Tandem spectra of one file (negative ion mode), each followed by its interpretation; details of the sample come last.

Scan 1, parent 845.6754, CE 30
785.654 100 C45H90N2O6P- (C2H4O2 lost)
168.042 85 C4H11NO4P-
78.958 27
302.823 10
532.585 8
302.845 8
465.091 8
82.960 8
111.887 7
94.128 7
90.954 7
155.148 7
96.867 7
147.021 7 C5H8O3P-
Best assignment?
sphingomyelin; SM 41:1;O2; C46H93N2O6P; [M+HCOO]-. Retention time: 1007 s.

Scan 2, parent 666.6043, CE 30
364.359 100 C24H46NO-
620.599 92 C40H78NO3- (CH2O2 lost)
302.837 72
237.222 38 C16H29O-
338.342 32 C22H44NO-
263.237 31 C18H31O-
554.341 29
597.617 26
421.353 25
128.838 24
279.811 24
255.065 23
52.901 19
Best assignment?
Ion formula C41H80NO5-; adduct and structure open. Class: Sphingolipids. Retention time: 1013 s.

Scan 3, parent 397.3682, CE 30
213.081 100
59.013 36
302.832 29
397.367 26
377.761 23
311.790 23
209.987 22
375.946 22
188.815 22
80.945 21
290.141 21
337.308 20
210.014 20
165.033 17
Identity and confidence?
Not annotated. Retention time: 1348 s.

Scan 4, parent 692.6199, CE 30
390.374 100 C26H48NO-
302.837 51
646.614 49 C42H80NO3- (CH2O2 lost)
237.222 30 C16H29O-
364.358 23 C24H46NO-
347.333 21
546.857 19
62.059 18
207.214 17
90.096 17
91.974 16
234.951 16
70.991 15
104.989 15
154.086 14 C8H12NO2-
Identity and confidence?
Ion formula C43H82NO5-; adduct and structure open. Class: Sphingolipids. Retention time: 1000 s.

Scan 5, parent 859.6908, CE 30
799.669 100 C46H92N2O6P- (C2H4O2 lost)
168.042 75 C4H11NO4P-
78.958 22
122.984 3
302.834 3
593.266 2
815.477 2
Annotation?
sphingomyelin; SM 42:1;O2; C47H95N2O6P; [M+HCOO]-. Only the total of carbons and double bonds is known. Retention time: 1041 s.

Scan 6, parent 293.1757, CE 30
236.105 100 C13H16O4-•
221.155 95 C14H21O2- (C3H4O2 lost)
248.164 45
63.001 34
124.965 33
126.025 33
50.009 33
What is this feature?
Ion formula C17H25O4-; adduct and structure open. Retention time: 1496 s.

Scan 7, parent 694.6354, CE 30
392.389 100 C26H50NO-
648.630 70 C42H82NO3- (CH2O2 lost)
263.238 34 C18H31O-
618.619 33 C41H80NO2- (C2H4O3 lost)
237.222 30 C16H29O-
366.374 29 C24H48NO-
349.348 24 C24H45O-
214.911 23
616.600 15
408.385 10
61.953 10
501.165 9
367.356 9
600.610 9
437.712 9
72.964 8
402.773 8
148.959 8
434.913 7
56.042 7
117.012 7
Identity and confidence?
Ion formula C43H84NO5-; adduct and structure open. Class: Sphingolipids. Retention time: 1074 s.

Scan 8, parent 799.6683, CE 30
168.042 100 C4H11NO4P-
799.669 39 precursor
78.958 29
604.925 9
465.387 8
163.817 7
308.018 7
205.039 7
119.927 7
110.010 7
Identity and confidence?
Ion formula C46H92N2O6P-; adduct and structure open. This ion alone may not settle the call. Retention time: 1045 s.

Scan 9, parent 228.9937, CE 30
112.985 100 C2F3O2- (C2H3F3O2 lost)
196.915 40
182.988 27 C3HF6O2- (CH2O2 lost)
68.995 11 CF3- (C3H3F3O4 lost)
51.983 5
91.058 5
124.071 5
104.122 5
119.161 5
What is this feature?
Ion formula C4H3F6O4-; adduct and structure open. Class: Organooxygen compounds. Retention time: 1491 s.

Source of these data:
MS platform: Thermo Q Exactive HF-X Orbitrap
Sample metadata: method: data-dependent MS2, negative mode; run type: pooled QC; chromatography: Reversed phase; Thermo Accucore C30 (150 x 2.1mm,2.6um); material: Hep3B Cells
Title: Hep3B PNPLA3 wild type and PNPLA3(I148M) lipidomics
